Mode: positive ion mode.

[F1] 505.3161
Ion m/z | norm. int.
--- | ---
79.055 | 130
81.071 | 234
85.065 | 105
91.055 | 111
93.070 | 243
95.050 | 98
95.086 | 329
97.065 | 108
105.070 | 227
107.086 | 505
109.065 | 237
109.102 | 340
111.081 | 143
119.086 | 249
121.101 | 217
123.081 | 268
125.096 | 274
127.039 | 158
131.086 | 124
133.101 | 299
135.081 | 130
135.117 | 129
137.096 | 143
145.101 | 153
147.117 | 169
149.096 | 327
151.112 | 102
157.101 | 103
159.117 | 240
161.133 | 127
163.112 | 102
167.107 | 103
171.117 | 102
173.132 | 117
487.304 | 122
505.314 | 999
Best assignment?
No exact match. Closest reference: Cucurbitacin IIb, CC(C)(O)CCC(=O)C(C)(O)C1C(O)CC2(C)C3CC=C4C(CC(O)C(O)C4(C)C)C3(C)C(=O)CC12C ([M+H-H2O]+ 503.3367), shifted by +1.9793 (+O -CH2). That gives C29H45O7+. The formula is firmer than the structure. Retention 10.2 min.
Peaks:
- m/z 79.055 C6H7+
- m/z 81.071 C6H9+
- m/z 91.055 C7H7+
- m/z 93.070 C7H9+
- m/z 95.050 C6H7O+
- m/z 95.086 C7H11+
- m/z 97.065 C6H9O+
- m/z 105.070 C8H9+
- m/z 107.086 C8H11+
- m/z 109.065 C7H9O+
- m/z 109.102 C8H13+
- m/z 111.081 C7H11O+
- m/z 119.086 C9H11+
- m/z 121.101 C9H13+
- m/z 123.081 C8H11O+
- m/z 125.096 C8H13O+
- m/z 131.086 C10H11+
- m/z 133.101 C10H13+
- m/z 135.081 C9H11O+
- m/z 135.117 C10H15+
- m/z 137.096 C9H13O+
- m/z 145.101 C11H13+
- m/z 147.117 C11H15+
- m/z 149.096 C10H13O+
- m/z 151.112 C10H15O+
- m/z 157.101 C12H13+
- m/z 159.117 C12H15+
- m/z 161.133 C12H17+
- m/z 163.112 C11H15O+
- m/z 171.117 C13H15+
- m/z 173.132 C13H17+
- m/z 505.314 C29H45O7+ (precursor)

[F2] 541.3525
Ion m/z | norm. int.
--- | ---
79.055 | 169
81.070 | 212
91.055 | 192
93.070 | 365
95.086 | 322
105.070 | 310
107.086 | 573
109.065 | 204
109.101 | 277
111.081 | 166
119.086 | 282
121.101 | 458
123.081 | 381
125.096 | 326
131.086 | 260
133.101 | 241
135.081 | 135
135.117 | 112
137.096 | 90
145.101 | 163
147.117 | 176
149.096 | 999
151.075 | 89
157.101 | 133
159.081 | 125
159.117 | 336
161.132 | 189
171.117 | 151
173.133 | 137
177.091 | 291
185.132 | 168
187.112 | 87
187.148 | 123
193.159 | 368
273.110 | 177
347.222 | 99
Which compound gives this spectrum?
The ion is C33H49O6+. Retention 10.3 min.
Peaks:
- m/z 79.055 C6H7+
- m/z 81.070 C6H9+
- m/z 91.055 C7H7+
- m/z 93.070 C7H9+
- m/z 95.086 C7H11+
- m/z 105.070 C8H9+
- m/z 107.086 C8H11+
- m/z 109.065 C7H9O+
- m/z 109.101 C8H13+
- m/z 111.081 C7H11O+
- m/z 119.086 C9H11+
- m/z 121.101 C9H13+
- m/z 123.081 C8H11O+
- m/z 125.096 C8H13O+
- m/z 131.086 C10H11+
- m/z 133.101 C10H13+
- m/z 135.081 C9H11O+
- m/z 135.117 C10H15+
- m/z 137.096 C9H13O+
- m/z 145.101 C11H13+
- m/z 147.117 C11H15+
- m/z 149.096 C10H13O+
- m/z 151.075 C9H11O2+
- m/z 157.101 C12H13+
- m/z 159.081 C11H11O+
- m/z 159.117 C12H15+
- m/z 161.132 C12H17+
- m/z 171.117 C13H15+
- m/z 173.133 C13H17+
- m/z 177.091 C11H13O2+
- m/z 185.132 C14H17+
- m/z 187.112 C13H15O+
- m/z 187.148 C14H19+
- m/z 193.159 C13H21O+
- m/z 347.222 C21H31O4+ (C12H18O2 lost)

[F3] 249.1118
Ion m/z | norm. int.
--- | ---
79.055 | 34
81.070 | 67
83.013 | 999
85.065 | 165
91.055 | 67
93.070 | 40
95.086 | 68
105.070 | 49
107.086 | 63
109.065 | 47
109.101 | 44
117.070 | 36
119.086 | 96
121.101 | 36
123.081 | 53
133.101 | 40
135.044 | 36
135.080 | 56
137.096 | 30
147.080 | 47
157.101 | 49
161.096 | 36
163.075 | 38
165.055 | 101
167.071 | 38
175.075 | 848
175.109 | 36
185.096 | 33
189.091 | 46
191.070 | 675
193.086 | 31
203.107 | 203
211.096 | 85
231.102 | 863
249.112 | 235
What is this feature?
The ion is C14H17O4+. Retention 10.3 min.
Peaks:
- m/z 81.070 C6H9+ (C8H8O4 lost)
- m/z 83.013 C4H3O2+ (C10H14O2 lost)
- m/z 85.065 C5H9O+ (C9H8O3 lost)
- m/z 91.055 C7H7+ (C7H10O4 lost)
- m/z 93.070 C7H9+ (C7H8O4 lost)
- m/z 95.086 C7H11+ (C7H6O4 lost)
- m/z 105.070 C8H9+ (C6H8O4 lost)
- m/z 107.086 C8H11+ (C6H6O4 lost)
- m/z 109.065 C7H9O+ (C7H8O3 lost)
- m/z 109.101 C8H13+ (C6H4O4 lost)
- m/z 119.086 C9H11+ (C5H6O4 lost)
- m/z 123.081 C8H11O+ (C6H6O3 lost)
- m/z 135.080 C9H11O+ (C5H6O3 lost)
- m/z 147.080 C10H11O+ (C4H6O3 lost)
- m/z 157.101 C12H13+ (C2H4O4 lost)
- m/z 165.055 C9H9O3+ (C5H8O lost)
- m/z 175.075 C11H11O2+ (C3H6O2 lost)
- m/z 189.091 C12H13O2+ (C2H4O2 lost)
- m/z 191.070 C11H11O3+ (C3H6O lost)
- m/z 203.107 C13H15O2+ (CH2O2 lost)
- m/z 211.096 C11H15O4+ (C3H2 lost)
- m/z 231.102 C14H15O3+ (H2O lost)
- m/z 249.112 C14H17O4+ (precursor)

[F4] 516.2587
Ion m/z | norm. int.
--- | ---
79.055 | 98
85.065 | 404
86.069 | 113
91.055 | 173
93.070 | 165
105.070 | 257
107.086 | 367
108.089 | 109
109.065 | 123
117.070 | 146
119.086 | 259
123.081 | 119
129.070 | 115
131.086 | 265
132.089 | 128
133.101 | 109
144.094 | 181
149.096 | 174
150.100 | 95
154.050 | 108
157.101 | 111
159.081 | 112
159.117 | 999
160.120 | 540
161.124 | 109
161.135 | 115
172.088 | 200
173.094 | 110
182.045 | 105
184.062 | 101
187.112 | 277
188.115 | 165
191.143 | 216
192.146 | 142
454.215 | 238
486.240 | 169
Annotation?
The ion is C28H38NO8+. Retention 10.3 min.
Peaks:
- m/z 79.055 C6H7+
- m/z 85.065 C5H9O+
- m/z 91.055 C7H7+
- m/z 93.070 C7H9+
- m/z 105.070 C8H9+
- m/z 107.086 C8H11+
- m/z 109.065 C7H9O+
- m/z 117.070 C9H9+
- m/z 119.086 C9H11+
- m/z 123.081 C8H11O+
- m/z 129.070 C10H9+
- m/z 131.086 C10H11+
- m/z 133.101 C10H13+
- m/z 144.094 C11H12+•
- m/z 149.096 C10H13O+
- m/z 154.050 C7H8NO3+
- m/z 157.101 C12H13+
- m/z 159.081 C11H11O+
- m/z 159.117 C12H15+
- m/z 172.088 C12H12O+•
- m/z 182.045 C8H8NO4+
- m/z 184.062 C8H10NO4+
- m/z 187.112 C13H15O+
- m/z 191.143 C13H19O+

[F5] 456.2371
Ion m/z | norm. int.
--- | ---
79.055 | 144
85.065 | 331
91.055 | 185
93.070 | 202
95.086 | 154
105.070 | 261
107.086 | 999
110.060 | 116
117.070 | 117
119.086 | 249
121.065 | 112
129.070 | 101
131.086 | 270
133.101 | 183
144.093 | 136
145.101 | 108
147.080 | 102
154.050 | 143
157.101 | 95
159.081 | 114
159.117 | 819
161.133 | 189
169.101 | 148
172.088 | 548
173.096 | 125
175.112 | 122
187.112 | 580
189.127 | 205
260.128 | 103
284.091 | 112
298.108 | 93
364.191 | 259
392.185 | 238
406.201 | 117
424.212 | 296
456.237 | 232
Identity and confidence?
The ion is C26H34NO6+. Retention 10.3 min.
Possible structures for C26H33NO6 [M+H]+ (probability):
- 12% COC1C=CC=CC=CCC(O)C(C)C(O)C(C)=CCCC2=CC(=O)C=C(NC(=O)C1)C2=O
- 88% something else
Peaks:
- m/z 79.055 C6H7+
- m/z 85.065 C5H9O+
- m/z 91.055 C7H7+
- m/z 93.070 C7H9+
- m/z 95.086 C7H11+
- m/z 105.070 C8H9+
- m/z 107.086 C8H11+
- m/z 110.060 C6H8NO+
- m/z 117.070 C9H9+
- m/z 119.086 C9H11+
- m/z 121.065 C8H9O+
- m/z 129.070 C10H9+
- m/z 131.086 C10H11+
- m/z 133.101 C10H13+
- m/z 144.093 C11H12+•
- m/z 145.101 C11H13+
- m/z 147.080 C10H11O+
- m/z 154.050 C7H8NO3+
- m/z 157.101 C12H13+
- m/z 159.081 C11H11O+
- m/z 159.117 C12H15+
- m/z 161.133 C12H17+
- m/z 169.101 C13H13+
- m/z 172.088 C12H12O+•
- m/z 173.096 C12H13O+
- m/z 175.112 C12H15O+
- m/z 187.112 C13H15O+
- m/z 189.127 C13H17O+
- m/z 260.128 C15H18NO3+ (C11H16O3 lost)
- m/z 284.091 C16H14NO4+ (C10H20O2 lost)
- m/z 298.108 C17H16NO4+ (C9H18O2 lost)
- m/z 364.191 C23H26NO3+ (C3H8O3 lost)
- m/z 392.185 C24H26NO4+ (C2H8O2 lost)
- m/z 424.212 C25H30NO5+ (CH4O lost)
- m/z 456.237 C26H34NO6+ (precursor)

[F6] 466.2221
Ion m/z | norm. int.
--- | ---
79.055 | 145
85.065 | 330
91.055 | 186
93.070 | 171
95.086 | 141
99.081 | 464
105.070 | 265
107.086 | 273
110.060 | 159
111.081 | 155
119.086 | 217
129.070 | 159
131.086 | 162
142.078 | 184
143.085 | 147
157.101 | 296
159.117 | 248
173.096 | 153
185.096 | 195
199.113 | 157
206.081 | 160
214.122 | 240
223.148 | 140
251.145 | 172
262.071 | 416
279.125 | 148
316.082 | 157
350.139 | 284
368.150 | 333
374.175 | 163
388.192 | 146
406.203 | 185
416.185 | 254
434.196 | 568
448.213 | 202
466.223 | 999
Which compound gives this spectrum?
The ion is C27H32NO6+. Retention 10.4 min.
Peaks:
- m/z 79.055 C6H7+
- m/z 85.065 C5H9O+
- m/z 91.055 C7H7+
- m/z 93.070 C7H9+
- m/z 95.086 C7H11+
- m/z 99.081 C6H11O+
- m/z 105.070 C8H9+
- m/z 107.086 C8H11+
- m/z 110.060 C6H8NO+
- m/z 111.081 C7H11O+
- m/z 119.086 C9H11+
- m/z 129.070 C10H9+
- m/z 131.086 C10H11+
- m/z 142.078 C11H10+•
- m/z 143.085 C11H11+
- m/z 157.101 C12H13+
- m/z 159.117 C12H15+
- m/z 173.096 C12H13O+
- m/z 185.096 C13H13O+
- m/z 199.113 C14H15O+
- m/z 206.081 C11H12NO3+
- m/z 214.122 C14H16NO+
- m/z 223.148 C17H19+
- m/z 262.071 C13H12NO5+
- m/z 279.125 C18H17NO2+•
- m/z 316.082 C16H14NO6+ (C11H18 lost)
- m/z 350.139 C21H20NO4+ (C6H12O2 lost)
- m/z 368.150 C21H22NO5+ (C6H10O lost)
- m/z 374.175 C24H24NO3+ (C3H8O3 lost)
- m/z 388.192 C25H26NO3+ (C2H6O3 lost)
- m/z 416.185 C26H26NO4+ (CH6O2 lost)
- m/z 434.196 C26H28NO5+ (CH4O lost)
- m/z 448.213 C27H30NO5+ (H2O lost)
- m/z 466.223 C27H32NO6+ (precursor)

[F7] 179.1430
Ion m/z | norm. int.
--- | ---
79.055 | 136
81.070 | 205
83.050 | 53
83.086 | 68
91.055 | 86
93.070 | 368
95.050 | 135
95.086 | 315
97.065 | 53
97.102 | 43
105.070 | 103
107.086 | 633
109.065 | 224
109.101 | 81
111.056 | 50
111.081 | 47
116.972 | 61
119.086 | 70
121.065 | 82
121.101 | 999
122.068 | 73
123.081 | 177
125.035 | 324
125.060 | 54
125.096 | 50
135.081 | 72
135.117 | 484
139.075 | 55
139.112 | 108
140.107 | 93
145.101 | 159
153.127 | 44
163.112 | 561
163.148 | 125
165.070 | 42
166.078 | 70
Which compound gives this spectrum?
The ion is C12H19O+. Retention 10.5 min.
Peaks:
- m/z 79.055 C6H7+ (C6H12O lost)
- m/z 81.070 C6H9+ (C6H10O lost)
- m/z 83.050 C5H7O+ (C7H12 lost)
- m/z 83.086 C6H11+ (C6H8O lost)
- m/z 91.055 C7H7+ (C5H12O lost)
- m/z 93.070 C7H9+ (C5H10O lost)
- m/z 95.050 C6H7O+ (C6H12 lost)
- m/z 95.086 C7H11+ (C5H8O lost)
- m/z 97.065 C6H9O+ (C6H10 lost)
- m/z 97.102 C7H13+ (C5H6O lost)
- m/z 105.070 C8H9+ (C4H10O lost)
- m/z 107.086 C8H11+ (C4H8O lost)
- m/z 109.065 C7H9O+ (C5H10 lost)
- m/z 109.101 C8H13+ (C4H6O lost)
- m/z 111.081 C7H11O+ (C5H8 lost)
- m/z 119.086 C9H11+ (C3H8O lost)
- m/z 121.065 C8H9O+ (C4H10 lost)
- m/z 121.101 C9H13+ (C3H6O lost)
- m/z 123.081 C8H11O+ (C4H8 lost)
- m/z 125.096 C8H13O+ (C4H6 lost)
- m/z 135.081 C9H11O+ (C3H8 lost)
- m/z 135.117 C10H15+ (C2H4O lost)
- m/z 139.112 C9H15O+ (C3H4 lost)
- m/z 145.101 C11H13+ (CH6O lost)
- m/z 153.127 C10H17O+ (C2H2 lost)
- m/z 163.112 C11H15O+ (CH4 lost)

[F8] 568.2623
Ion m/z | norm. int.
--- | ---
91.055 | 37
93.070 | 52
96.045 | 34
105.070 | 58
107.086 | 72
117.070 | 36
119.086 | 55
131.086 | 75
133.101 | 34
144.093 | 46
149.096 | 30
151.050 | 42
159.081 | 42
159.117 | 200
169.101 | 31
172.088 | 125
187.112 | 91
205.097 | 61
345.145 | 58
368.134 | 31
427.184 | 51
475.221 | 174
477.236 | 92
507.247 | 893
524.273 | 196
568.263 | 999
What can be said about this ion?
Ion C28H39N3NaO8+, likely [M+Na]+ of C28H39N3O8; structure open. Retention 10.5 min.
Possible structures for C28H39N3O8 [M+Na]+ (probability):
- 15% COC1C=CC=C(C)C(=O)NC2=CC(=O)C(N)=C(CC(C)CC(OC)C(O)C(C)C=C(C)C1OC(N)=O)C2=O
- 85% something else
Peaks:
- m/z 91.055 C7H7+
- m/z 93.070 C7H9+
- m/z 105.070 C8H9+
- m/z 107.086 C8H11+
- m/z 117.070 C9H9+
- m/z 119.086 C9H11+
- m/z 131.086 C10H11+
- m/z 151.050 C7H7N2O2+
- m/z 159.081 C11H11O+
- m/z 159.117 C12H15+
- m/z 172.088 C12H12O+•
- m/z 187.112 C13H15O+
- m/z 205.097 C11H13N2O2+
- m/z 345.145 C18H21N2O5+
- m/z 427.184 C21H28N2NaO6+ (C7H11NO2 lost)
- m/z 475.221 C26H32N2NaO5+ (C2H7NO3 lost)
- m/z 477.236 C26H34N2NaO5+ (C2H5NO3 lost)
- m/z 507.247 C27H36N2NaO6+ (CH3NO2 lost)
- m/z 524.273 C27H39N3NaO6+ (CO2 lost)
- m/z 568.263 C28H39N3NaO8+ (precursor)

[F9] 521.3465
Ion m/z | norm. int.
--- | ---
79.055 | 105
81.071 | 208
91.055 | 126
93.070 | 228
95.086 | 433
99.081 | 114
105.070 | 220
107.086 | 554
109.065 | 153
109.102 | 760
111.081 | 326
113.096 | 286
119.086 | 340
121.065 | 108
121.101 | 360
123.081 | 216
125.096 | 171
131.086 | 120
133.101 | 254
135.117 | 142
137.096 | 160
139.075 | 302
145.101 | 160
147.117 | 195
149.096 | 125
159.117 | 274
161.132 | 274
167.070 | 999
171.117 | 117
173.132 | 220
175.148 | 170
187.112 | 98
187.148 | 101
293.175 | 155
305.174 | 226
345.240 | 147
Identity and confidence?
Ion formula probably C30H49O7+. Retention 10.5 min.
Peaks:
- m/z 79.055 C6H7+
- m/z 81.071 C6H9+
- m/z 91.055 C7H7+
- m/z 93.070 C7H9+
- m/z 95.086 C7H11+
- m/z 99.081 C6H11O+
- m/z 105.070 C8H9+
- m/z 107.086 C8H11+
- m/z 109.065 C7H9O+
- m/z 109.102 C8H13+
- m/z 111.081 C7H11O+
- m/z 113.096 C7H13O+
- m/z 119.086 C9H11+
- m/z 121.065 C8H9O+
- m/z 121.101 C9H13+
- m/z 123.081 C8H11O+
- m/z 125.096 C8H13O+
- m/z 131.086 C10H11+
- m/z 133.101 C10H13+
- m/z 135.117 C10H15+
- m/z 137.096 C9H13O+
- m/z 139.075 C8H11O2+
- m/z 145.101 C11H13+
- m/z 147.117 C11H15+
- m/z 149.096 C10H13O+
- m/z 159.117 C12H15+
- m/z 161.132 C12H17+
- m/z 167.070 C9H11O3+
- m/z 171.117 C13H15+
- m/z 173.132 C13H17+
- m/z 175.148 C13H19+
- m/z 187.112 C13H15O+
- m/z 187.148 C14H19+
- m/z 293.175 C17H25O4+
- m/z 305.174 C18H25O4+

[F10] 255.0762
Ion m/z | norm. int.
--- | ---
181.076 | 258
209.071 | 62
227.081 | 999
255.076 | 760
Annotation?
Ion C14H11N2O3+, likely [M+H]+ of C14H10N2O3; structure open. Retention 10.5 min.
Possible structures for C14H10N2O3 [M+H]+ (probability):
- 15% 9H-Pyrido(3,4-b)indole-3-carboxylic acid, 1-acetyl-, CC(=O)c1nc(C(=O)O)cc2c1[nH]c1ccccc12
- 5% O=C(O)c1cc2c([nH]c3ccccc32)c(C=CO)n1 (in silico)
- 3% 5-methyl-4-oxo-1H-1,10-phenanthroline-2-carboxylic acid, Cc1cc2cccnc2c2[nH]c(C(=O)O)cc(=O)c12
- 77% something else
Peaks:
- m/z 181.076 C12H9N2+ (C2H2O3 lost)
- m/z 209.071 C13H9N2O+ (CH2O2 lost)
- m/z 227.081 C13H11N2O2+ (CO lost)
- m/z 255.076 C14H11N2O3+ (precursor)

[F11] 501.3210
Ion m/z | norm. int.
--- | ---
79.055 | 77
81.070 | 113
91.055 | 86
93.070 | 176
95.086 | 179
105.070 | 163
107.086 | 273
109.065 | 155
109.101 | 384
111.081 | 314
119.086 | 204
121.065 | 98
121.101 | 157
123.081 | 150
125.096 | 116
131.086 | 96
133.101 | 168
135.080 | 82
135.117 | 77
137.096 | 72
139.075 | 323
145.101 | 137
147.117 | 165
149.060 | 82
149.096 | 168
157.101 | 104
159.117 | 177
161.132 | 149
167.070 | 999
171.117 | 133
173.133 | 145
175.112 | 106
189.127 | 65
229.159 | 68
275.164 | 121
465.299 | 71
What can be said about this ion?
The ion is C30H45O6+. Retention 10.6 min.
Peaks:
- m/z 79.055 C6H7+
- m/z 81.070 C6H9+
- m/z 91.055 C7H7+
- m/z 93.070 C7H9+
- m/z 95.086 C7H11+
- m/z 105.070 C8H9+
- m/z 107.086 C8H11+
- m/z 109.065 C7H9O+
- m/z 109.101 C8H13+
- m/z 111.081 C7H11O+
- m/z 119.086 C9H11+
- m/z 121.065 C8H9O+
- m/z 121.101 C9H13+
- m/z 123.081 C8H11O+
- m/z 125.096 C8H13O+
- m/z 131.086 C10H11+
- m/z 133.101 C10H13+
- m/z 135.080 C9H11O+
- m/z 135.117 C10H15+
- m/z 137.096 C9H13O+
- m/z 139.075 C8H11O2+
- m/z 145.101 C11H13+
- m/z 147.117 C11H15+
- m/z 149.060 C9H9O2+
- m/z 149.096 C10H13O+
- m/z 157.101 C12H13+
- m/z 159.117 C12H15+
- m/z 161.132 C12H17+
- m/z 167.070 C9H11O3+
- m/z 171.117 C13H15+
- m/z 173.133 C13H17+
- m/z 175.112 C12H15O+
- m/z 189.127 C13H17O+
- m/z 229.159 C16H21O+
- m/z 275.164 C17H23O3+
- m/z 465.299 C30H41O4+ (2 H2O lost)

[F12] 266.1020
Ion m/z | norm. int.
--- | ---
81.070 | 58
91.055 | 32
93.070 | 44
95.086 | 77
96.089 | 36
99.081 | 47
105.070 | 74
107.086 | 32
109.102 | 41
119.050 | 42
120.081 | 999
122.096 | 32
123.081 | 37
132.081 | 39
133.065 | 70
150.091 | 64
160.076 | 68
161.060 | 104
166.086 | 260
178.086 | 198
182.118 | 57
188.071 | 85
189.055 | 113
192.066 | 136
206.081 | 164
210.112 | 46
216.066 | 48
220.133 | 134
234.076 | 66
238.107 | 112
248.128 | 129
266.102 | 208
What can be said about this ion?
Ion C13H16NO5+, likely [M+H]+ of C13H15NO5; structure open. Likely class: Carboxylic acids and derivatives. Retention 10.6 min.
Possible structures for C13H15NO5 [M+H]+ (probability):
- 29% N-succinyl-phenylalanine, O=C(O)CCC(=O)NC(Cc1ccccc1)C(=O)O
- 71% something else
Peaks:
- m/z 81.070 C6H9+ (C7H7NO5 lost)
- m/z 93.070 C7H9+ (C6H7NO5 lost)
- m/z 95.086 C7H11+ (C6H5NO5 lost)
- m/z 99.081 C6H11O+ (C7H5NO4 lost)
- m/z 105.070 C8H9+ (C5H7NO5 lost)
- m/z 109.102 C8H13+ (C5H3NO5 lost)
- m/z 119.050 C8H7O+ (C5H9NO4 lost)
- m/z 120.081 C8H10N+ (C5H6O5 lost)
- m/z 133.065 C9H9O+ (C4H7NO4 lost)
- m/z 150.091 C9H12NO+ (C4H4O4 lost)
- m/z 160.076 C10H10NO+ (C3H6O4 lost)
- m/z 161.060 C10H9O2+ (C3H7NO3 lost)
- m/z 166.086 C9H12NO2+ (C4H4O3 lost)
- m/z 178.086 C10H12NO2+ (C3H4O3 lost)
- m/z 182.118 C10H16NO2+ (C3O3 lost)
- m/z 188.071 C11H10NO2+ (C2H6O3 lost)
- m/z 189.055 C11H9O3+ (C2H7NO2 lost)
- m/z 192.066 C10H10NO3+ (C3H6O2 lost)
- m/z 206.081 C11H12NO3+ (C2H4O2 lost)
- m/z 210.112 C11H16NO3+ (C2O2 lost)
- m/z 216.066 C12H10NO3+ (CH6O2 lost)
- m/z 234.076 C12H12NO4+ (CH4O lost)
- m/z 238.107 C12H16NO4+ (CO lost)
- m/z 266.102 C13H16NO5+ (precursor)

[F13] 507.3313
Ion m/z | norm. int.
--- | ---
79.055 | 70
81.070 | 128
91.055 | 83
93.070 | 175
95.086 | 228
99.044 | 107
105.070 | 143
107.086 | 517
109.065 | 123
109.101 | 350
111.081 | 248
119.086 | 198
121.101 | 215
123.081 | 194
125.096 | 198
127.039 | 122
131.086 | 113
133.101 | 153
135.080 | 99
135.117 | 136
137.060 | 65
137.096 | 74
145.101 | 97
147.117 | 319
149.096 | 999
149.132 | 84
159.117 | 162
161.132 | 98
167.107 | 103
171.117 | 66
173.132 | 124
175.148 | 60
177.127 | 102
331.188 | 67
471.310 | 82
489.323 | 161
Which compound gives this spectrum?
The ion is C29H47O7+. Retention 10.6 min.
Peaks:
- m/z 79.055 C6H7+
- m/z 81.070 C6H9+
- m/z 91.055 C7H7+
- m/z 93.070 C7H9+
- m/z 95.086 C7H11+
- m/z 99.044 C5H7O2+
- m/z 105.070 C8H9+
- m/z 107.086 C8H11+
- m/z 109.065 C7H9O+
- m/z 109.101 C8H13+
- m/z 111.081 C7H11O+
- m/z 119.086 C9H11+
- m/z 121.101 C9H13+
- m/z 123.081 C8H11O+
- m/z 125.096 C8H13O+
- m/z 127.039 C6H7O3+
- m/z 131.086 C10H11+
- m/z 133.101 C10H13+
- m/z 135.080 C9H11O+
- m/z 135.117 C10H15+
- m/z 137.060 C8H9O2+
- m/z 137.096 C9H13O+
- m/z 145.101 C11H13+
- m/z 147.117 C11H15+
- m/z 149.096 C10H13O+
- m/z 149.132 C11H17+
- m/z 159.117 C12H15+
- m/z 161.132 C12H17+
- m/z 167.107 C10H15O2+
- m/z 171.117 C13H15+
- m/z 173.132 C13H17+
- m/z 175.148 C13H19+
- m/z 177.127 C12H17O+
- m/z 471.310 C29H43O5+ (2 H2O lost)

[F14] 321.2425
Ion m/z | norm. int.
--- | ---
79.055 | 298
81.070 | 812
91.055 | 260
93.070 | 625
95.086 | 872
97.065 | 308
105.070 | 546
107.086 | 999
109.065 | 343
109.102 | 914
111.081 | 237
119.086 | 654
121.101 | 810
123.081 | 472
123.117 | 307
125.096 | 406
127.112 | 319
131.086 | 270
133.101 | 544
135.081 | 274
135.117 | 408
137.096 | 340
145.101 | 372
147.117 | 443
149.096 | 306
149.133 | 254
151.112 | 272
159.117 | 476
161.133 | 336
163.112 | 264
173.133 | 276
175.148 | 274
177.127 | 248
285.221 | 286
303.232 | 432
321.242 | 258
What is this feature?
The ion is C20H33O3+. Retention 10.6 min.
Peaks:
- m/z 79.055 C6H7+
- m/z 81.070 C6H9+
- m/z 91.055 C7H7+
- m/z 93.070 C7H9+
- m/z 95.086 C7H11+
- m/z 97.065 C6H9O+
- m/z 105.070 C8H9+
- m/z 107.086 C8H11+
- m/z 109.065 C7H9O+
- m/z 109.102 C8H13+
- m/z 111.081 C7H11O+
- m/z 119.086 C9H11+
- m/z 121.101 C9H13+
- m/z 123.081 C8H11O+ (C12H22O2 lost)
- m/z 123.117 C9H15+ (C11H18O3 lost)
- m/z 125.096 C8H13O+ (C12H20O2 lost)
- m/z 127.112 C8H15O+ (C12H18O2 lost)
- m/z 131.086 C10H11+ (C10H22O3 lost)
- m/z 133.101 C10H13+ (C10H20O3 lost)
- m/z 135.081 C9H11O+ (C11H22O2 lost)
- m/z 135.117 C10H15+ (C10H18O3 lost)
- m/z 137.096 C9H13O+ (C11H20O2 lost)
- m/z 145.101 C11H13+ (C9H20O3 lost)
- m/z 147.117 C11H15+ (C9H18O3 lost)
- m/z 149.096 C10H13O+ (C10H20O2 lost)
- m/z 149.133 C11H17+ (C9H16O3 lost)
- m/z 151.112 C10H15O+ (C10H18O2 lost)
- m/z 159.117 C12H15+ (C8H18O3 lost)
- m/z 161.133 C12H17+ (C8H16O3 lost)
- m/z 163.112 C11H15O+ (C9H18O2 lost)
- m/z 173.133 C13H17+ (C7H16O3 lost)
- m/z 175.148 C13H19+ (C7H14O3 lost)
- m/z 177.127 C12H17O+ (C8H16O2 lost)
- m/z 285.221 C20H29O+ (2 H2O lost)
- m/z 303.232 C20H31O2+ (H2O lost)
- m/z 321.242 C20H33O3+ (precursor)

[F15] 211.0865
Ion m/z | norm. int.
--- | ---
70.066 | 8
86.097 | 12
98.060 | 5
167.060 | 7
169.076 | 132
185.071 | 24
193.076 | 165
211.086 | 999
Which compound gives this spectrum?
Best structure, with high confidence: 1-acetyl beta carboline, CC(=O)c1nccc2c1[nH]c1ccccc12 (C13H10N2O, [M+H]+). Retention 10.8 min.
Possible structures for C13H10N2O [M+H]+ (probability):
- 92% 1-acetyl beta carboline, CC(=O)c1nccc2c1[nH]c1ccccc12
- 8% something else
Peaks:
- m/z 169.076 C11H9N2+ (C2H2O lost)
- m/z 185.071 C11H9N2O+ (C2H2 lost)
- m/z 193.076 C13H9N2+ (H2O lost)
- m/z 211.086 C13H11N2O+ (precursor)

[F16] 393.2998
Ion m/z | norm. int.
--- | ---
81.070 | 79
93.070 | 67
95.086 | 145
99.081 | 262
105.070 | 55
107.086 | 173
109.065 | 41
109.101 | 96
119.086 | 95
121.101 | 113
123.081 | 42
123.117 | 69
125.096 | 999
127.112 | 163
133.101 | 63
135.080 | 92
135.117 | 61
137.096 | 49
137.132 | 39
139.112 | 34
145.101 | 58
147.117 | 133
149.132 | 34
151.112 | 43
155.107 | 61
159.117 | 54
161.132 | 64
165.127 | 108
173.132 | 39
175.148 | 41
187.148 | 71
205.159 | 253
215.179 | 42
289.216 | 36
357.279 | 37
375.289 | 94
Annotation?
The ion is C24H41O4+. Retention 10.9 min.
Peaks:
- m/z 81.070 C6H9+
- m/z 93.070 C7H9+
- m/z 95.086 C7H11+
- m/z 99.081 C6H11O+
- m/z 105.070 C8H9+
- m/z 107.086 C8H11+
- m/z 109.065 C7H9O+
- m/z 109.101 C8H13+
- m/z 119.086 C9H11+
- m/z 121.101 C9H13+
- m/z 123.081 C8H11O+
- m/z 123.117 C9H15+
- m/z 125.096 C8H13O+
- m/z 127.112 C8H15O+
- m/z 133.101 C10H13+
- m/z 135.080 C9H11O+
- m/z 135.117 C10H15+
- m/z 137.096 C9H13O+
- m/z 145.101 C11H13+
- m/z 147.117 C11H15+
- m/z 151.112 C10H15O+
- m/z 155.107 C9H15O2+
- m/z 159.117 C12H15+
- m/z 161.132 C12H17+
- m/z 165.127 C11H17O+
- m/z 175.148 C13H19+
- m/z 187.148 C14H19+
- m/z 205.159 C14H21O+ (C10H20O3 lost)
- m/z 215.179 C16H23+ (C8H18O4 lost)
- m/z 375.289 C24H39O3+ (H2O lost)

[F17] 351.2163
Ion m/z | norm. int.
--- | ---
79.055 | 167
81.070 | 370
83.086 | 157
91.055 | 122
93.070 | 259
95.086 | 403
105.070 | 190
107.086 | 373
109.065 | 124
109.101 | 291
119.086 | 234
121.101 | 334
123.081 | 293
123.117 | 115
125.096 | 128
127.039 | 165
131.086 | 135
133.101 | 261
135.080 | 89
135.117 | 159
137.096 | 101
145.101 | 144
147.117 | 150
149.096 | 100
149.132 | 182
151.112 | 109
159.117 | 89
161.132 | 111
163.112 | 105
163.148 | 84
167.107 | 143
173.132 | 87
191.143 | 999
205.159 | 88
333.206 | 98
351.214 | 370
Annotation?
The ion is C20H31O5+. Another ion of the same compound would help confirm this. Retention 10.9 min.
Peaks:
- m/z 79.055 C6H7+
- m/z 81.070 C6H9+
- m/z 83.086 C6H11+
- m/z 91.055 C7H7+
- m/z 93.070 C7H9+
- m/z 95.086 C7H11+
- m/z 105.070 C8H9+
- m/z 107.086 C8H11+
- m/z 109.065 C7H9O+
- m/z 109.101 C8H13+
- m/z 119.086 C9H11+
- m/z 121.101 C9H13+
- m/z 123.081 C8H11O+
- m/z 123.117 C9H15+
- m/z 125.096 C8H13O+
- m/z 127.039 C6H7O3+
- m/z 131.086 C10H11+
- m/z 133.101 C10H13+
- m/z 135.080 C9H11O+
- m/z 135.117 C10H15+
- m/z 137.096 C9H13O+
- m/z 145.101 C11H13+
- m/z 147.117 C11H15+
- m/z 149.096 C10H13O+
- m/z 149.132 C11H17+
- m/z 151.112 C10H15O+
- m/z 159.117 C12H15+ (C8H16O5 lost)
- m/z 161.132 C12H17+ (C8H14O5 lost)
- m/z 163.112 C11H15O+ (C9H16O4 lost)
- m/z 163.148 C12H19+ (C8H12O5 lost)
- m/z 167.107 C10H15O2+ (C10H16O3 lost)
- m/z 173.132 C13H17+ (C7H14O5 lost)
- m/z 191.143 C13H19O+ (C7H12O4 lost)
- m/z 205.159 C14H21O+ (C6H10O4 lost)
- m/z 333.206 C20H29O4+ (H2O lost)
- m/z 351.214 C20H31O5+ (precursor)

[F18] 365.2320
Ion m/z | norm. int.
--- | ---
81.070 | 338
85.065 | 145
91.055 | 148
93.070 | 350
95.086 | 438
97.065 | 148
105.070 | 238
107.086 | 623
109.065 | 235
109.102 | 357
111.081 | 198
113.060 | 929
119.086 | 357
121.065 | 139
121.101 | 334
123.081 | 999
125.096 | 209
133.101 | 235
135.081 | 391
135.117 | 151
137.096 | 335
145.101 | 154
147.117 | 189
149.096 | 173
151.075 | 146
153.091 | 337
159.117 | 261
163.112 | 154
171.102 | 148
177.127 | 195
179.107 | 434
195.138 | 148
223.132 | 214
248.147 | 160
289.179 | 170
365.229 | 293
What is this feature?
The ion is C21H33O5+. Retention 10.9 min.
Peaks:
- m/z 81.070 C6H9+
- m/z 85.065 C5H9O+
- m/z 91.055 C7H7+
- m/z 93.070 C7H9+
- m/z 95.086 C7H11+
- m/z 97.065 C6H9O+
- m/z 105.070 C8H9+
- m/z 107.086 C8H11+
- m/z 109.065 C7H9O+
- m/z 109.102 C8H13+
- m/z 111.081 C7H11O+
- m/z 113.060 C6H9O2+
- m/z 119.086 C9H11+
- m/z 121.065 C8H9O+
- m/z 121.101 C9H13+
- m/z 123.081 C8H11O+
- m/z 125.096 C8H13O+
- m/z 133.101 C10H13+
- m/z 135.081 C9H11O+
- m/z 135.117 C10H15+
- m/z 137.096 C9H13O+
- m/z 145.101 C11H13+
- m/z 147.117 C11H15+
- m/z 149.096 C10H13O+
- m/z 151.075 C9H11O2+
- m/z 153.091 C9H13O2+
- m/z 159.117 C12H15+
- m/z 163.112 C11H15O+
- m/z 171.102 C9H15O3+ (C12H18O2 lost)
- m/z 177.127 C12H17O+ (C9H16O4 lost)
- m/z 179.107 C11H15O2+ (C10H18O3 lost)
- m/z 195.138 C12H19O2+ (C9H14O3 lost)
- m/z 289.179 C18H25O3+ (C3H8O2 lost)
- m/z 365.229 C21H33O5+ (precursor)

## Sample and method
Organism or sample type: Streptomyces sp. 11-1-2
MS platform: Q Exactive
Study design: Streptomyces sp. 11-1-2, a potato scab pathogen, was cultured on two nutrient-rich agar media to profile its specialized metabolites, including the phytotoxins nigericin and geldanamycin. Extracts from strain cultures were compared with medium-only controls.
Material: agar culture ethyl acetate extract
Strain: 11-1-2
Genotype: wild type
Time: 14 days
Medium: yeast extract-malt extract-starch agar
Study: Metabolomics of plant pathogen Streptomyces sp. 11-1-2
Tags: Streptomyces, Phytotoxin, Plant pathogen, metabolomics
